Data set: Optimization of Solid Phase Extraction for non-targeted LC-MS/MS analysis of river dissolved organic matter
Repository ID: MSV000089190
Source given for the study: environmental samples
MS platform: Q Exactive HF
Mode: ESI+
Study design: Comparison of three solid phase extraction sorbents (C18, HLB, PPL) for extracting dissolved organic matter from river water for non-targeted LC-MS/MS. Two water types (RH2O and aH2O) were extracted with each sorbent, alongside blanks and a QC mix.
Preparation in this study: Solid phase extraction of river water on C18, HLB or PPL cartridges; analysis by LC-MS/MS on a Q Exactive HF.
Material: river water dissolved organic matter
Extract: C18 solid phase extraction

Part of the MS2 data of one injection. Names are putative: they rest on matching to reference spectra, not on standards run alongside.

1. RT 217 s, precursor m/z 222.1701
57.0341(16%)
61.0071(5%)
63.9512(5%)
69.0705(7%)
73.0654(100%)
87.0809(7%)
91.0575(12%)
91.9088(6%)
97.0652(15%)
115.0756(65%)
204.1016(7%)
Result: C10H24NO4+; most likely C10H20O4 as [M+NH4]+. No structure assigned. (p = 0.97).
Peaks: 115.0756 C6H11O2+ loss of C4H13NO2 | 97.0652 C6H9O+ loss of C4H15NO3 | 87.0809 C5H11O+ loss of C5H13NO3 | 73.0654 C4H9O+ loss of C6H15NO3 | 69.0705 C5H9+ loss of C5H15NO4 | 57.0341 C3H5O+ loss of C7H19NO3

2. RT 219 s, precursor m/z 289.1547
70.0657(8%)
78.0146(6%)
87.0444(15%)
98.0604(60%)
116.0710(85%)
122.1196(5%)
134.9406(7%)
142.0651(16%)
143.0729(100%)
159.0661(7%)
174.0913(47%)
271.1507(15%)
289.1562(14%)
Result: C16H21N2O3+; most likely C16H20N2O3 as [M+H]+. No structure assigned. Likely class: Indoles and derivatives. (p = 0.94).
Peaks: 289.1562 C16H21N2O3+ (precursor) | 174.0913 C11H12NO+ loss of C5H9NO2 | 143.0729 C10H9N+• | 142.0651 C10H8N+ loss of C6H13NO3 | 116.0710 C5H10NO2+ loss of C11H11NO | 98.0604 C5H8NO+ loss of C11H13NO2 | 87.0444 C4H7O2+ | 70.0657 C4H8N+

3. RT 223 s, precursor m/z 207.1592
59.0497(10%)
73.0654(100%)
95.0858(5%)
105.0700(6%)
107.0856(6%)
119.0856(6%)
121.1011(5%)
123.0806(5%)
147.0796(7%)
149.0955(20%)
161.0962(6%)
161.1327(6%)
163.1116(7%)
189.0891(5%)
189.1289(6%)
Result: C10H23O4+; most likely C10H22O4 as [M+H]+. No structure assigned. Likely class: Organooxygen compounds. (p = 0.92).
Peaks: 123.0806 C8H11O+ loss of C2H12O3 | 121.1011 C9H13+ loss of CH10O4 | 119.0856 C9H11+ loss of CH12O4 | 107.0856 C8H11+ loss of C2H12O4 | 105.0700 C8H9+ loss of C2H14O4 | 95.0858 C7H11+ loss of C3H12O4 | 73.0654 C4H9O+ loss of C6H14O3 | 59.0497 C3H7O+ loss of C7H16O3
Structure candidates for C10H22O4 [M+H]+, most likely first: COCC(C)OCC(C)OCC(C)O 0.44 | 2-[2-(2-methoxypropoxy)propoxy]propan-1-ol, COC(C)COC(C)COC(C)CO 0.04 | other 0.52

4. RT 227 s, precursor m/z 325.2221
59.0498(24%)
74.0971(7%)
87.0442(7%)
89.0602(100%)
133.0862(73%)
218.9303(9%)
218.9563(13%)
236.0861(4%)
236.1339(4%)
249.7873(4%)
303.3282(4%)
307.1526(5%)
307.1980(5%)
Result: C15H33O7+; most likely C15H32O7 as [M+H]+. No structure assigned. Likely class: Organooxygen compounds. (p = 0.95).
Peaks: 133.0862 C6H13O3+ loss of C9H20O4 | 89.0602 C4H9O2+ | 87.0442 C4H7O2+ | 59.0498 C3H7O+
Structure candidates for C15H32O7 [M+H]+, most likely first: OCCCOCCCOCCCOCCOCCOCCO (in silico) 0.13 | CC(O)COC(C)COC(C)COCCOCCOCCO (in silico) 0.07 | other 0.80

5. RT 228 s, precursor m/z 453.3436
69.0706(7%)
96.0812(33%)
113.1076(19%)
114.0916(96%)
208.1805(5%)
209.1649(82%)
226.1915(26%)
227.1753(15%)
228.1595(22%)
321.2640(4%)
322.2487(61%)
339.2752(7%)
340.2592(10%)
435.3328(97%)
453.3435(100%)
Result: Ion formula C24H45N4O4+; adduct and structure open. Likely class: Lactams. (p = 0.99).
Peaks: 453.3435 C24H45N4O4+ (precursor) | 435.3328 C24H43N4O3+ loss of H2O | 340.2592 C18H34N3O3+ loss of C6H11NO | 339.2752 C18H35N4O2+ loss of C6H10O2 | 322.2487 C18H32N3O2+ loss of C6H13NO2 | 228.1595 C12H22NO3+ | 227.1753 C12H23N2O2+ | 226.1915 C12H24N3O+ | 209.1649 C12H21N2O+ | 208.1805 C12H22N3+ | 114.0916 C6H12NO+ | 113.1076 C6H13N2+ | 96.0812 C6H10N+ | 69.0706 C5H9+

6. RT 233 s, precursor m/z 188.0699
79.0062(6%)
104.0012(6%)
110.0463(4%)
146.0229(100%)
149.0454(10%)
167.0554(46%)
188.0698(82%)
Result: [M+H]+ of C6H10ClN5: Deethylatrazine, CC(C)Nc1nc(N)nc(Cl)n1. Likely class: Triazines. (p = 0.90).
Structure candidates for C6H10ClN5 [M+H]+, most likely first: Deethylatrazine, CC(C)Nc1nc(N)nc(Cl)n1 0.90 | other 0.10

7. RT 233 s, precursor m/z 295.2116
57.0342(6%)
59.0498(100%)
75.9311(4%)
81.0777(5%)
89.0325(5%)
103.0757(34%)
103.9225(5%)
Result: C14H31O6+; most likely C14H30O6 as [M+H]+. No structure assigned. Likely class: Organooxygen compounds. (p = 0.96).
Peaks: 103.0757 C5H11O2+ loss of C9H20O4 | 59.0498 C3H7O+ | 57.0342 C3H5O+
Structure candidates for C14H30O6 [M+H]+, most likely first: COCCOCCCOCCCOCCOCCOC (in silico) 0.08 | CC(O)COCC(C)OCCOC(C)COCC(C)O 0.06 | CC(O)COC(C)COCCOCC(C)OCC(C)O 0.05 | OCCCOCCCOCCCOCCOCCCO (in silico) 0.03 | other 0.78

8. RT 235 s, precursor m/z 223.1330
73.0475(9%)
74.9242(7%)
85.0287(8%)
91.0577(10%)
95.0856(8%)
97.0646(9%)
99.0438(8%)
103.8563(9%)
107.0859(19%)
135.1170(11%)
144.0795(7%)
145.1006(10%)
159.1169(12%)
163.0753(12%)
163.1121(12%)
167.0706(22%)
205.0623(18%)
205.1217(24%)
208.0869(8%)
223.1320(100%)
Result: Ion formula C13H19O3+; adduct and structure open. (p = 0.99).
Peaks: 223.1320 C13H19O3+ (precursor) | 205.1217 C13H17O2+ loss of H2O | 167.0706 C9H11O3+ loss of C4H8 | 163.1121 C11H15O+ loss of C2H4O2 | 163.0753 C10H11O2+ loss of C3H8O | 159.1169 C12H15+ loss of CH2O2 + H2O | 145.1006 C11H13+ loss of C2H6O3 | 135.1170 C10H15+ loss of C3H4O3 | 107.0859 C8H11+ loss of C5H8O3 | 99.0438 C5H7O2+ loss of C8H12O | 97.0646 C6H9O+ loss of C7H10O2 | 95.0856 C7H11+ loss of C6H8O3 | 85.0287 C4H5O2+ loss of C9H14O
Structure candidates for C13H18O3 [M+H]+, most likely first: CC1=CC=C2OC(C)(O1)C(=O)CCC2(C)C 0.11 | COC(=O)C12CCC3(C)C(C1)C(=O)C(C)C23 0.09 | C=CC1(O)C2C=CC3C(COC31OC)C2C 0.04 | other 0.76

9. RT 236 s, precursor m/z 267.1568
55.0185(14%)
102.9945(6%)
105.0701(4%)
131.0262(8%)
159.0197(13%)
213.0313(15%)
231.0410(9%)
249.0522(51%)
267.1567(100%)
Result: Unknown.

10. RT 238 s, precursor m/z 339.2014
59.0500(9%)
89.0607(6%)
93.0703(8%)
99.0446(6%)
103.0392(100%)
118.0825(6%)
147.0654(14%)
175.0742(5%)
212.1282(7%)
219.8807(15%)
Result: C15H31O8+; most likely C15H30O8 as [M+H]+. No structure assigned. (p = 0.92).
Peaks: 147.0654 C6H11O4+ loss of C9H20O4 | 103.0392 C4H7O3+ | 99.0446 C5H7O2+ | 93.0703 C7H9+ | 89.0607 C4H9O2+ | 59.0500 C3H7O+

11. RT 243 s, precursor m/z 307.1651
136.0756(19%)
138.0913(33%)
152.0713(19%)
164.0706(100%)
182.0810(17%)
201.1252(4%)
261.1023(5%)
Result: Ion formula C16H23N2O4+; adduct and structure open. (p = 0.99).
Peaks: 182.0810 C9H12NO3+ loss of C7H11NO | 164.0706 C9H10NO2+ loss of C7H13NO2 | 152.0713 C8H10NO2+ loss of C8H13NO2 | 138.0913 C8H12NO+ loss of C8H11NO3 | 136.0756 C8H10NO+ loss of C8H13NO3

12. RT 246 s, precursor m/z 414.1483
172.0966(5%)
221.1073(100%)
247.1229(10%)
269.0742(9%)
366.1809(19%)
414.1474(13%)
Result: C21H24N3O4S+; most likely C21H23N3O4S as [M+H]+. No structure assigned. Likely class: Benzothiazepines. (p = 0.98).
Peaks: 414.1474 C21H24N3O4S+ (precursor) | 366.1809 C21H24N3O3+ loss of OS | 269.0742 C15H13N2OS+ loss of C6H11NO3 | 247.1229 C17H15N2+ loss of C4H9NO4S | 221.1073 C15H13N2+ loss of C6H11NO4S | 172.0966 C8H14NO3+
Structure candidates for C21H23N3O4S [M+H]+, most likely first: O=C(O)COCCN1CCN(C2=Nc3ccccc3S(=O)c3ccccc32)CC1 (in silico) 0.20 | other 0.80

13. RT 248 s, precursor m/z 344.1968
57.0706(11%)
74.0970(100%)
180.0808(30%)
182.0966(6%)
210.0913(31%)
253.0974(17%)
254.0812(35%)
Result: No confident match or formula.

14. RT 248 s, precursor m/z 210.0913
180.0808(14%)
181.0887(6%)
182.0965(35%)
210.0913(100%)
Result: Ion formula C14H12NO+; adduct and structure open. Possibly formed in the source. (p = 1.00).
Peaks: 210.0913 C14H12NO+ (precursor) | 182.0965 C13H12N+ loss of CO | 181.0887 C13H11N+• | 180.0808 C13H10N+ loss of CH2O

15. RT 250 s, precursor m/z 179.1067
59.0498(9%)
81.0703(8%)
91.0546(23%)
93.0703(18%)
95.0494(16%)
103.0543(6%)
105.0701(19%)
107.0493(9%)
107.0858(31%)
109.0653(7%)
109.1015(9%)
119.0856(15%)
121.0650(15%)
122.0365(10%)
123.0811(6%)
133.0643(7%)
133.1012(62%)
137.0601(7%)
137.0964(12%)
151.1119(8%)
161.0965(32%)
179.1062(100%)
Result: Ion formula C11H15O2+; adduct and structure open. (p = 1.00).
Peaks: 179.1062 C11H15O2+ (precursor) | 161.0965 C11H13O+ loss of H2O | 151.1119 C10H15O+ loss of CO | 137.0964 C9H13O+ loss of C2H2O | 137.0601 C8H9O2+ loss of C3H6 | 133.1012 C10H13+ loss of CH2O2 | 133.0643 C9H9O+ loss of C2H6O | 123.0811 C8H11O+ loss of C3H4O | 122.0365 C7H6O2+• | 121.0650 C8H9O+ loss of C3H6O | 119.0856 C9H11+ loss of C2H4O2 | 109.1015 C8H13+ loss of C3H2O2 | 109.0653 C7H9O+ loss of C4H6O | 107.0858 C8H11+ loss of C3H4O2 | 107.0493 C7H7O+ loss of C4H8O | 105.0701 C8H9+ loss of C3H6O2 | 103.0543 C8H7+ loss of C3H8O2 | 95.0494 C6H7O+ loss of C5H8O | 93.0703 C7H9+ loss of C4H6O2 | 91.0546 C7H7+ loss of C4H8O2 | 81.0703 C6H9+ loss of C5H6O2 | 59.0498 C3H7O+ loss of C8H8O

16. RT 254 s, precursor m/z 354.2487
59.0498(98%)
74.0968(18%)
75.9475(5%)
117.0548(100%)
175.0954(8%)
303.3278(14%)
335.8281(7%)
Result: C16H36NO7+; most likely C16H32O7 as [M+NH4]+. No structure assigned. (p = 0.94).
Peaks: 117.0548 C5H9O3+ | 59.0498 C3H7O+
Structure candidates for C16H32O7 [M+NH4]+, most likely first: COCCOCCOCCOCCOCCC(=O)OC(C)(C)C 0.18 | other 0.82

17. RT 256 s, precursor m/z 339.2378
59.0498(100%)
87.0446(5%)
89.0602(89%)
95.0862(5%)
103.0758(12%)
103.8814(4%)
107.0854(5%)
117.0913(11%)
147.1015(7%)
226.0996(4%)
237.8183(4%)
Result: C16H35O7+; most likely C16H34O7 as [M+H]+. No structure assigned. Likely class: Organooxygen compounds. (p = 0.97).
Peaks: 147.1015 C7H15O3+ loss of C9H20O4 | 117.0913 C6H13O2+ | 107.0854 C8H11+ | 103.0758 C5H11O2+ | 95.0862 C7H11+ | 89.0602 C4H9O2+ | 87.0446 C4H7O2+ | 59.0498 C3H7O+

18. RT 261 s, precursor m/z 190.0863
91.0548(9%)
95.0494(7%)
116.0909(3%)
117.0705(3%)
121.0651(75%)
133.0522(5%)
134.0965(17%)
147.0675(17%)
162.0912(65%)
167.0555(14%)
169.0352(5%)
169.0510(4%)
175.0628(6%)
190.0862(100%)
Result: Ion formula C11H12NO2+; adduct and structure open. (p = 1.00).
Peaks: 190.0862 C11H12NO2+ (precursor) | 162.0912 C10H12NO+ loss of CO | 147.0675 C9H9NO+• | 134.0965 C9H12N+ loss of C2O2 | 121.0651 C8H9O+ loss of C3H3NO | 117.0705 C9H9+ loss of C2H3NO2 | 95.0494 C6H7O+ loss of C5H5NO | 91.0548 C7H7+ loss of C4H5NO2

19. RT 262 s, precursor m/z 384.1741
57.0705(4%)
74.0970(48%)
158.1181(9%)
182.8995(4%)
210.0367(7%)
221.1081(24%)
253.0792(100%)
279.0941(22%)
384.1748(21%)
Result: [M+H]+ of C21H25N3O2S. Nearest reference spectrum Quetiapine, N1(C2=Nc3ccccc3Sc3ccccc32)CCN(CCOCCO)CC1; the fit is partial, so an isomer is as likely. (Benzothiazepines).
Peaks: 384.1748 C21H26N3O2S+ (precursor) | 253.0792 C15H13N2S+ loss of C6H13NO2 | 221.1081 C15H13N2+ loss of C6H13NO2S | 210.0367 C13H8NS+ loss of C8H18N2O2 | 158.1181 C8H16NO2+

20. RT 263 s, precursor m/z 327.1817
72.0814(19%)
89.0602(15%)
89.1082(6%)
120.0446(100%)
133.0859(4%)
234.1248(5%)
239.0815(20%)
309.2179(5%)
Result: C18H23N4O2+; most likely C18H22N4O2 as [M+H]+. No structure assigned. Likely class: Benzene and substituted derivatives. (p = 0.94).
Peaks: 239.0815 C14H11N2O2+ loss of C4H12N2 | 234.1248 C12H16N3O2+ loss of C6H7N | 120.0446 C7H6NO+ | 89.1082 C4H13N2+ | 72.0814 C4H10N+

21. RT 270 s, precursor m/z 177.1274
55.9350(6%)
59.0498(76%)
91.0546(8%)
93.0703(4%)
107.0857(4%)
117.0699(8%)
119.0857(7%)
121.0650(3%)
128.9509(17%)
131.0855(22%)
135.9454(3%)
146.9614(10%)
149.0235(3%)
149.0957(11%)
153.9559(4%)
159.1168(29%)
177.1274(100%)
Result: Ion formula C12H17O+; adduct and structure open. (p = 0.99).
Peaks: 177.1274 C12H17O+ (precursor) | 159.1168 C12H15+ loss of H2O | 149.0957 C10H13O+ loss of C2H4 | 131.0855 C10H11+ loss of C2H6O | 121.0650 C8H9O+ loss of C4H8 | 119.0857 C9H11+ loss of C3H6O | 117.0699 C9H9+ loss of C3H8O | 107.0857 C8H11+ loss of C4H6O | 93.0703 C7H9+ loss of C5H8O | 91.0546 C7H7+ loss of C5H10O | 59.0498 C3H7O+ loss of C9H10

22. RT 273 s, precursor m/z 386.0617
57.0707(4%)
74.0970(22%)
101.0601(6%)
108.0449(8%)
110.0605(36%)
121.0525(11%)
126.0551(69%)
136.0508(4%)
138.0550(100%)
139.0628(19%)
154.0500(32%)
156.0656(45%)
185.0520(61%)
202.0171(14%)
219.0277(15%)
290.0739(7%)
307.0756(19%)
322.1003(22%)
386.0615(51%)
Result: C15H14F2N3O5S+; most likely C15H13F2N3O5S as [M+H]+. No structure assigned. Likely class: Benzimidazoles. (p = 0.95).
Peaks: 386.0615 C15H14F2N3O5S+ (precursor) | 322.1003 C15H14F2N3O3+ loss of O2S | 290.0739 C14H10F2N3O2+ loss of CH4O3S | 219.0277 C12H8FOS+ loss of C3H6FN3O4 | 202.0171 C7H8NO4S+ loss of C8H6F2N2O | 139.0628 C7H9NO2+• | 138.0550 C7H8NO2+ | 136.0508 C6H6N3O+ | 126.0551 C6H8NO2+ | 121.0525 C7H7NO+• | 101.0601 C5H9O2+ | 57.0707 C4H9+
Structure candidates for C15H13F2N3O5S [M+H]+, most likely first: COc1c(CS(=O)(=O)c2nc3ccc(OC(F)F)cc3[nH]2)[nH]ccc1=O (in silico) 0.18 | other 0.82

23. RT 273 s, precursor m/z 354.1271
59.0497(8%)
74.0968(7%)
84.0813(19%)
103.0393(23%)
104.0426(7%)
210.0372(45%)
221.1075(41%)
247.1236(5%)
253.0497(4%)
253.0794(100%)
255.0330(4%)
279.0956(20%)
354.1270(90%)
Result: C19H20N3O2S+; most likely C19H19N3O2S as [M+H]+. No structure assigned. Likely class: Benzothiazepines. (p = 0.97).
Peaks: 354.1270 C19H20N3O2S+ (precursor) | 279.0956 C17H15N2S+ loss of C2H5NO2 | 253.0794 C15H13N2S+ loss of C4H7NO2 | 247.1236 C17H15N2+ loss of C2H5NO2S | 221.1075 C15H13N2+ loss of C4H7NO2S | 210.0372 C13H8NS+ loss of C6H12N2O2 | 84.0813 C5H10N+ | 74.0968 C4H12N+ | 59.0497 C3H7O+
Structure candidates for C19H19N3O2S [M+H]+, most likely first: O=C(O)CN1CCN(C2=Nc3ccccc3Sc3ccccc32)CC1 (in silico) 0.20 | other 0.80

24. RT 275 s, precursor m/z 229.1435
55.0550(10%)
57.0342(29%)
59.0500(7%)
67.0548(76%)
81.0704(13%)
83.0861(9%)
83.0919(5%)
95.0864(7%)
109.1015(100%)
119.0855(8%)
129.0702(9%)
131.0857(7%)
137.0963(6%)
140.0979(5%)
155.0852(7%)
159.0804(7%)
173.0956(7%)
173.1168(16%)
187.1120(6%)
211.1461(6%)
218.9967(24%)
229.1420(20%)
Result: C12H21O4+; most likely C12H20O4 as [M+H]+. No structure assigned. (p = 0.94).
Peaks: 229.1420 C12H21O4+ (precursor) | 173.1168 C9H17O3+ loss of C3H4O | 159.0804 C11H11O+ loss of CH10O3 | 137.0963 C9H13O+ loss of C3H8O3 | 131.0857 C10H11+ loss of C2H10O4 | 129.0702 C10H9+ loss of C2H12O4 | 119.0855 C9H11+ loss of C3H10O4 | 109.1015 C8H13+ loss of C4H8O4 | 95.0864 C7H11+ loss of C5H10O4 | 83.0861 C6H11+ loss of C6H10O4 | 81.0704 C6H9+ loss of C6H12O4 | 67.0548 C5H7+ loss of C7H14O4 | 59.0500 C3H7O+ loss of C9H14O3 | 57.0342 C3H5O+ loss of C9H16O3 | 55.0550 C4H7+ loss of C8H14O4

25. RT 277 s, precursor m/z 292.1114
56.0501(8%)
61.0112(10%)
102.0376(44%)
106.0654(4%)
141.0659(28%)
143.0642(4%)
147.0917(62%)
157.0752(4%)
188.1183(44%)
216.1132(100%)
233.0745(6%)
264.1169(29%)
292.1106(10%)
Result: C14H18N3O2S+; most likely C14H17N3O2S as [M+H]+. No structure assigned. (p = 0.74).
Peaks: 292.1106 C14H18N3O2S+ (precursor) | 264.1169 C13H18N3OS+ loss of CO | 233.0745 C12H13N2OS+ loss of C2H5NO | 216.1132 C12H14N3O+ loss of C2H4OS | 188.1183 C11H14N3+ loss of C3H4O2S | 147.0917 C9H11N2+ loss of C5H7NO2S | 143.0642 C6H11N2S+ loss of C8H7NO2 | 141.0659 C6H9N2O2+ loss of C8H9NS | 106.0654 C7H8N+ loss of C7H10N2O2S | 102.0376 C4H8NS+ loss of C10H10N2O2 | 61.0112 C2H5S+ | 56.0501 C3H6N+
